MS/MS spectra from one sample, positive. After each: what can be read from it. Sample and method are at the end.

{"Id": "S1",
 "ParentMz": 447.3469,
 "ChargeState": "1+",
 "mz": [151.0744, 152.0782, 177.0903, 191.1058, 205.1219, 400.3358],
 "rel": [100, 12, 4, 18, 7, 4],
 "annotation": ["C9H11O2+", "", "C11H13O2+", "C12H15O2+", "C13H17O2+", ""]}
Assignment: Ion formula C28H47O4+; adduct and structure open. (p = 1.00). RT 8.4 min.

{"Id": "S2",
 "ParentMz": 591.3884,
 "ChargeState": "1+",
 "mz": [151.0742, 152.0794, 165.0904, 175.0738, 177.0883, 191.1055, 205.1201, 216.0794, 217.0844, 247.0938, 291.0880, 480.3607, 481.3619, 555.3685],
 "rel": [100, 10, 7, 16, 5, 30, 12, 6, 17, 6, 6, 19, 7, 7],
 "annotation": ["C9H11O2+", "", "C10H13O2+", "C11H11O2+", "", "C12H15O2+", "C13H17O2+", "", "C13H13O3+", "", "", "", "", ""]}
Assignment: Ion formula C34H55O8+; adduct and structure open. (p = 0.95). RT 7.2 min.

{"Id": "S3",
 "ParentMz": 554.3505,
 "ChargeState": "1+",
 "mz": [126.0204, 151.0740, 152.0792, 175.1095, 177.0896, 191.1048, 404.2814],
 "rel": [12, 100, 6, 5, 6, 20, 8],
 "annotation": ["C2H8NO3S+", "C9H11O2+", "", "", "C11H13O2+", "C12H15O2+", "C21H42NO4S+ (loss of C9H10O2)"]}
Assignment: Likely formula C30H51NO6S ([M+H]+, ion C30H52NO6S+). Likely class: Prenol lipids. (p = 0.98). RT 6.9 min.
Possible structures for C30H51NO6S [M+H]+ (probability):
  Cc1c(O)cc2c(c1C)OC(C)(CCCC(C)CCCC(C)CCCC(C)C(=O)NCCS(=O)(=O)O)CC2 (in silico) 21%
  not listed 79%

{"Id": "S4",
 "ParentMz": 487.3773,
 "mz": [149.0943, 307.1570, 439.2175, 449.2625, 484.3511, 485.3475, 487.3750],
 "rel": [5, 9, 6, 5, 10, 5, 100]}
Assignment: No annotation. RT 7.1 min.

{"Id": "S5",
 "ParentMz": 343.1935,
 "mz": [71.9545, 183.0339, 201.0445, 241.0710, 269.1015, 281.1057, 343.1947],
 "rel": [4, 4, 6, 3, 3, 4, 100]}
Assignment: Not annotated. RT 8.0 min.

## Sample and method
Source: Mus musculus
MS platform: impact
Study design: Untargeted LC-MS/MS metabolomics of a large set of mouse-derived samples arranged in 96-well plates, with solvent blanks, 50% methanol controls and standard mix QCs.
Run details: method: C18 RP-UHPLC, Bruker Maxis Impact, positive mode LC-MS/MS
